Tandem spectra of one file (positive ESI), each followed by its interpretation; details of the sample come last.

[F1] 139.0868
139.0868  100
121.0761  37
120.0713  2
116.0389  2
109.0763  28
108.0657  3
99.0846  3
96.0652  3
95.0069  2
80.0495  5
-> C7H11N2O+; most likely C7H10N2O as [M+H]+. No structure assigned. (p = 0.98). Observed at 1.0 min.
Peak assignments: 80.0495 = C5H6N+ (C2H5NO lost); 109.0763 = C6H9N2+ (CH2O lost); 121.0761 = C7H9N2+ (H2O lost); 139.0868 = precursor

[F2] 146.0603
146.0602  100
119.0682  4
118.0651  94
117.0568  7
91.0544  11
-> Composition C9H8NO+; not identified further. (p = 1.00). Observed at 1.2 min.
Peak assignments: 91.0544 = C7H7+ (C2HNO lost); 118.0651 = C8H8N+ (CO lost); 146.0602 = precursor

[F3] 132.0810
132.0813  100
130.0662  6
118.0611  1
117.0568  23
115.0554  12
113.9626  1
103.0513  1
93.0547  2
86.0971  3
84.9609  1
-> Composition C9H10N+; not identified further. (p = 1.00). Observed at 1.3 min.
Peak assignments: 115.0554 = C9H7+ (NH3 lost); 117.0568 = C8H7N+•; 132.0813 = precursor

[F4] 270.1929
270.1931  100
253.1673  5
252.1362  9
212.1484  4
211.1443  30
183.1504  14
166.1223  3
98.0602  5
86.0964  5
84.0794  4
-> C12H24N5O2+; most likely C12H23N5O2 as [M+H]+. No structure assigned. Likely class: Carboxylic acids and derivatives. (p = 0.94). Observed at 1.6 min.
Chance of each structure for C12H23N5O2 [M+H]+: cyclo(L-Leu-Arg), CC(C)CC1NC(=O)C(CCCNC(=N)N)NC1=O 0.42; CCC(C)C1NC(=O)C(CCCNC(=N)N)NC1=O (in silico) 0.08; none of these 0.50
Peak assignments: 86.0964 = C5H12N+ (C7H12N4O2 lost); 98.0602 = C5H8NO+ (C7H16N4O lost); 166.1223 = C10H16NO+ (C2H8N4O lost); 183.1504 = C10H19N2O+ (C2H5N3O lost); 211.1443 = C11H19N2O2+ (CH5N3 lost); 253.1673 = C12H21N4O2+ (NH3 lost); 270.1931 = precursor

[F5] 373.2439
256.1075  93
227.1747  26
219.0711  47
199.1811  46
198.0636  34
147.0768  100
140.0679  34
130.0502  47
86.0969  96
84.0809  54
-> C17H33N4O5+; most likely C17H32N4O5 as [M+H]+. No structure assigned. (p = 0.95). Observed at 2.1 min.
Peak assignments: 84.0809 = C5H10N+; 86.0969 = C5H12N+; 130.0502 = C5H8NO3+; 147.0768 = C5H11N2O3+; 198.0636 = C8H10N2O4+•; 199.1811 = C11H23N2O+ (C6H10N2O4 lost); 227.1747 = C12H23N2O2+ (C5H10N2O3 lost); 256.1075 = C11H16N2O5+•

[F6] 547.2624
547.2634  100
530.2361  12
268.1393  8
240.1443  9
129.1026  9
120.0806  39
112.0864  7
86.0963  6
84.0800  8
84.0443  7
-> C24H35N8O7+; most likely C24H34N8O7 as [M+H]+. No structure assigned. Likely class: Polypeptides. (p = 0.98). Observed at 2.3 min.
Chance of each structure for C24H34N8O7 [M+H]+: N=C(N)NCCCC(NC(=O)C1CCC(=O)N1)C(=O)NC(Cc1ccccc1)C(=O)NC(CC(N)=O)C(=O)O (in silico) 0.21; none of these 0.79
Peak assignments: 84.0443 = C4H6NO+; 84.0800 = C5H10N+; 86.0963 = C5H12N+; 112.0864 = C5H10N3+; 120.0806 = C8H10N+; 129.1026 = C6H13N2O+; 240.1443 = C9H22NO6+; 530.2361 = C24H32N7O7+ (NH3 lost); 547.2634 = precursor

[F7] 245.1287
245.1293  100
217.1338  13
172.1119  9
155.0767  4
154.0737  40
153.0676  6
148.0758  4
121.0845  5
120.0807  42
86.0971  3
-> Composition C14H17N2O2+; not identified further. Likely class: Carboxylic acids and derivatives. (p = 1.00). Observed at 2.6 min.
Peak assignments: 86.0971 = C5H12N+ (C9H5NO2 lost); 120.0807 = C8H10N+ (C6H7NO2 lost); 148.0758 = C9H10NO+ (C5H7NO lost); 154.0737 = C7H10N2O2+•; 172.1119 = C12H14N+ (C2H3NO2 lost); 217.1338 = C13H17N2O+ (CO lost); 245.1293 = precursor

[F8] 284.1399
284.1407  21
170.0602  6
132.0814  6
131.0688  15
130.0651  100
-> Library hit: cyclo(L-Trp-L-Pro); C16H17N3O2; [M+H]+; O=C1NC(Cc2c[nH]c3ccccc23)C(=O)N2CCCC12. Compound class: Organic acids and derivatives > Carboxylic acids and derivatives. Observed at 2.8 min.
Peak assignments: 130.0651 = C9H8N+ indolylmethyl (quinolinium); 132.0814 = C9H10N+ (piece *Cc1c[nH]c2ccccc12); 170.0602 = C11H8NO+ (C5H10N2O lost); 284.1407 = precursor

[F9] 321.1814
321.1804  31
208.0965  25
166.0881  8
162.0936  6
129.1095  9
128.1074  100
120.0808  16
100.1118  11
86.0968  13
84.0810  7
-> C17H25N2O4+; most likely C17H24N2O4 as [M+H]+. No structure assigned. Likely class: Carboxylic acids and derivatives. (p = 0.90). Observed at 2.8 min.
Chance of each structure for C17H24N2O4 [M+H]+: CC(=O)NC(CC(C)C)C(=O)NC(Cc1ccccc1)C(=O)O 0.14; none of these 0.86
Peak assignments: 84.0810 = C5H10N+; 86.0968 = C5H12N+; 100.1118 = C6H14N+; 120.0808 = C8H10N+; 128.1074 = C7H14NO+ (C10H11NO3 lost); 208.0965 = C11H14NO3+ (C6H11NO lost); 321.1804 = precursor

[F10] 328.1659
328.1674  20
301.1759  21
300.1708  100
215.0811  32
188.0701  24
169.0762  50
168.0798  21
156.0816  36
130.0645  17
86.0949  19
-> C18H22N3O3+; most likely C18H21N3O3 as [M+H]+. No structure assigned. (p = 0.80). Observed at 2.8 min.
Chance of each structure for C18H21N3O3 [M+H]+: CC(C)C1NCC2c3[nH]c4ccccc4c3CC(C(=O)O)N2C1=O (in silico) 0.12; none of these 0.88
Peak assignments: 130.0645 = C9H8N+ (C9H14N2O3 lost); 156.0816 = C11H10N+ (C7H12N2O3 lost); 169.0762 = C11H9N2+ (C7H13NO3 lost); 188.0701 = C11H10NO2+ (C7H12N2O lost); 215.0811 = C12H11N2O2+ (C6H11NO lost); 300.1708 = C17H22N3O2+ (CO lost); 328.1674 = precursor

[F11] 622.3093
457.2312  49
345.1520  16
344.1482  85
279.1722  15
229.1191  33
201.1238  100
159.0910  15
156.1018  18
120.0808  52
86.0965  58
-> C29H44N5O10+; most likely C29H43N5O10 as [M+H]+. No structure assigned. (p = 0.98). Observed at 2.9 min.
Peak assignments: 86.0965 = C5H12N+; 120.0808 = C8H10N+; 156.1018 = C8H14NO2+; 159.0910 = C10H11N2+; 201.1238 = C9H17N2O3+; 229.1191 = C10H17N2O4+; 279.1722 = C15H23N2O3+; 457.2312 = C20H33N4O8+ (C9H11NO2 lost)

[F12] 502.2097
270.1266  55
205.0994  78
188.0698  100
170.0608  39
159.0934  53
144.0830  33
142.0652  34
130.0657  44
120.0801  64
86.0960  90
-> C27H28N5O5+; most likely C27H27N5O5 as [M+H]+. No structure assigned. (p = 0.92). Observed at 3.0 min.
Chance of each structure for C27H27N5O5 [M+H]+: O=C1CCC(C(=O)NC(Cc2c[nH]c3ccccc23)C(=O)NC(Cc2c[nH]c3ccccc23)C(=O)O)N1 (in silico) 0.14; none of these 0.86
Peak assignments: 86.0960 = C5H12N+; 120.0801 = C8H10N+; 130.0657 = C9H8N+; 142.0652 = C10H8N+; 170.0608 = C11H8NO+; 270.1266 = C20H16N+

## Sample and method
Species: Eggerthella sinensis
Instrument: maXis
Preparation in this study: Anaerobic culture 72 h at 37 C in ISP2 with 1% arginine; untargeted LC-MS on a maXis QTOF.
Time: 72 h
Medium: ISP2 with 1% arginine
Method: maXis
Strain: DSM16107
Setting: anaerobic, 37 C
Title: UCSF E lenta cultures of 30 isolates
